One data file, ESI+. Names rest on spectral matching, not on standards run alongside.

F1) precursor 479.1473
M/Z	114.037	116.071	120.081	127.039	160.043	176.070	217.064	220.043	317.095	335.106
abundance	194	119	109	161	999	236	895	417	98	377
assignment	C5H8NS+	C5H10NO2+	C8H10N+	C6H7O3+	-	-	-	-	C16H17N2O3S+	C16H19N2O4S+
What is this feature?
Ion formula C22H27N2O8S+; adduct and structure open. Another ion of the same compound would help confirm this. Confidence 0.96. Observed at 189 s.

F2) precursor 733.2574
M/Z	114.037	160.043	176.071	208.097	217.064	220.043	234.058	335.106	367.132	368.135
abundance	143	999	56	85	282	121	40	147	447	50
assignment	C5H8NS+	-	-	C11H14NO3+	-	-	-	-	-	-
What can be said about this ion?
Ion formula C34H45N4O10S2+; adduct and structure open. Confidence 0.97. Observed at 247 s.
Possible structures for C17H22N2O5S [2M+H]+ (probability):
  COC(=O)C(NC(=O)Cc1ccccc1)C1NC(C(=O)O)C(C)(C)S1 0.30
  something else 0.70

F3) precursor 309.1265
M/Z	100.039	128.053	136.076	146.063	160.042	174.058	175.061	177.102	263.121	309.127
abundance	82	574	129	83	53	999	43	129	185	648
assignment	C4H6NO2+	C6H10NS+	C8H10NO+	C6H12NOS+	-	C7H12NO2S+	-	C10H13N2O+	C14H19N2OS+ loss of CH2O2	precursor
Identity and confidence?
Ion formula C15H21N2O3S+; adduct and structure open. Class: Carboxylic acids and derivatives. Confidence 0.99. Observed at 197 s.

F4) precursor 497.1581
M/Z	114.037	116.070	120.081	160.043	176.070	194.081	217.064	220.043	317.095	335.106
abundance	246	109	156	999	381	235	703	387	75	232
assignment	C5H8NS+	C5H10NO2+	C8H10N+	-	-	C10H12NO3+	-	-	C16H17N2O3S+	C16H19N2O4S+
Best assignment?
C22H29N2O9S+; most likely C22H28N2O9S as [M+H]+. No structure assigned. Confidence 0.95. Observed at 177 s.

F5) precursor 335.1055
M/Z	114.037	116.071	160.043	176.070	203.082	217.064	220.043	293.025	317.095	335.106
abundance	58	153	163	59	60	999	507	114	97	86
assignment	C5H8NS+	C5H10NO2+	-	-	C11H11N2O2+	-	-	-	C16H17N2O3S+ loss of H2O	precursor
Identity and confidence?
[M+H]+ of Penicillin G (C16H18N2O4S); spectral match. CC1(C)SC2C(NC(=O)Cc3ccccc3)C(=O)N2C1C(=O)O Co-elutes with F1, which gives this ion as a fragment: possibly formed in the source. Observed at 192 s.

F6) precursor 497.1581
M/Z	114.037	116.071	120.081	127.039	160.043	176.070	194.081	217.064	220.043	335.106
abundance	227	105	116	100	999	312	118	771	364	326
assignment	C5H8NS+	C5H10NO2+	C8H10N+	C6H7O3+	-	-	C10H12NO3+	-	-	C16H19N2O4S+
What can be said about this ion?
C22H29N2O9S+; most likely C22H28N2O9S as [M+H]+. No structure assigned. Confidence 0.95. Observed at 188 s.

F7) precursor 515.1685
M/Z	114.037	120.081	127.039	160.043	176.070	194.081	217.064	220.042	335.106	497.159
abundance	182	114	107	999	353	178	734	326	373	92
assignment	C5H8NS+	C8H10N+	C6H7O3+	-	-	C10H12NO3+	-	-	C16H19N2O4S+	C22H29N2O9S+ loss of H2O
Best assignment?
Ion formula C22H31N2O10S+; adduct and structure open. Another ion of the same compound would help confirm this. Confidence 0.92. Observed at 186 s.

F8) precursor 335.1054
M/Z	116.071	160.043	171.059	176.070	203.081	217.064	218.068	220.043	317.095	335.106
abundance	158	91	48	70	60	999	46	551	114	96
assignment	C5H10NO2+	-	C7H11N2OS+	-	C11H11N2O2+	-	-	-	C16H17N2O3S+ loss of H2O	precursor
Annotation?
[M+H]+ of Penicillin G (C16H18N2O4S); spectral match. C(C(=O)NC1C(=O)N2C1SC(C)(C)C2C(=O)O)c1ccccc1. Observed at 250 s.

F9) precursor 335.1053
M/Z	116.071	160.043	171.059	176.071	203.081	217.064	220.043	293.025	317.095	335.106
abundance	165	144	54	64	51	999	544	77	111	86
assignment	C5H10NO2+	-	C7H11N2OS+	-	C11H11N2O2+	-	-	-	C16H17N2O3S+ loss of H2O	precursor
Annotation?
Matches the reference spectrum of Penicillin G. Formula C16H18N2O4S, ion [M+H]+, structure OC(=O)C1N2C(=O)C(NC(=O)Cc3ccccc3)C2SC1(C)C. Observed at 182 s.

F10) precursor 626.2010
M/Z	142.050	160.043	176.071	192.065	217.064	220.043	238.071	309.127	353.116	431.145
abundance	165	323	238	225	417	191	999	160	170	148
assignment	C6H8NO3+	-	-	C10H10NO3+	-	-	-	-	-	-
Best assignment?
Best formula C25H29F2N7O10 as [M+H]+; not identified further. Observed at 213 s.

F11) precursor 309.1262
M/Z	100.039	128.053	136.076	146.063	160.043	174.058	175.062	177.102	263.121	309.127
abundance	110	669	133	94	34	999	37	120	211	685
assignment	C4H6NO2+	C6H10NS+	C8H10NO+	C6H12NOS+	-	C7H12NO2S+	-	C10H13N2O+	C14H19N2OS+ loss of CH2O2	precursor
Best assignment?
Ion formula C15H21N2O3S+; adduct and structure open. Class: Carboxylic acids and derivatives. Confidence 0.99. Observed at 186 s.

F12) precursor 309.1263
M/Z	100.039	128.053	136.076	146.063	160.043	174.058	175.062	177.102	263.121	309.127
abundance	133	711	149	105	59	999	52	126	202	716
assignment	C4H6NO2+	C6H10NS+	C8H10NO+	C6H12NOS+	-	C7H12NO2S+	-	C10H13N2O+	C14H19N2OS+ loss of CH2O2	precursor
Identity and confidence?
Ion formula C15H21N2O3S+; adduct and structure open. Confidence 0.99. Observed at 192 s.

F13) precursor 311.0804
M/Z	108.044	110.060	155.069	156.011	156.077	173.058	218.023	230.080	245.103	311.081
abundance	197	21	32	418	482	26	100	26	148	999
assignment	C6H6NO+	C6H8NO+	-	C6H6NO2S+	C6H10N3O2+	-	C6H8N3O4S+ loss of C6H7N	-	C12H13N4O2+ loss of H2O2S	precursor
What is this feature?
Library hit: Sulfadimethoxine; C12H14N4O4S; [M+H]+; n1c(OC)cc(NS(=O)(=O)c2ccc(N)cc2)nc1OC. Ambiguous: Sulfadoxine (COc1ncnc(NS(=O)(=O)c2ccc(N)cc2)c1OC) fits too. Observed at 232 s.

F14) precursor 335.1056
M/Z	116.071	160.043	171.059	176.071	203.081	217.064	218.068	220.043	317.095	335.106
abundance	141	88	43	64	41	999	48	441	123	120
assignment	C5H10NO2+	-	C7H11N2OS+	-	C11H11N2O2+	-	-	-	C16H17N2O3S+ loss of H2O	precursor
What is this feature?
Formula C16H18N2O4S, ion [M+H]+. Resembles Penicillin G (CC1(C)SC2C(NC(=O)Cc3ccccc3)C(=O)N2C1C(=O)O) but not peak for peak; possibly an isomer. Observed at 245 s.

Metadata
Species: Mus musculus
MS platform: Q Exactive
Study design: Primary mouse neuronal cultures were fractionated by C18 reversed-phase chromatography and the collected fractions analysed by untargeted LC-MS/MS.
Method: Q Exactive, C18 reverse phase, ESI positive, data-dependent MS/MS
Extract: methanol-water (1:1), C18 fractions
Material: primary neuronal culture
Dataset: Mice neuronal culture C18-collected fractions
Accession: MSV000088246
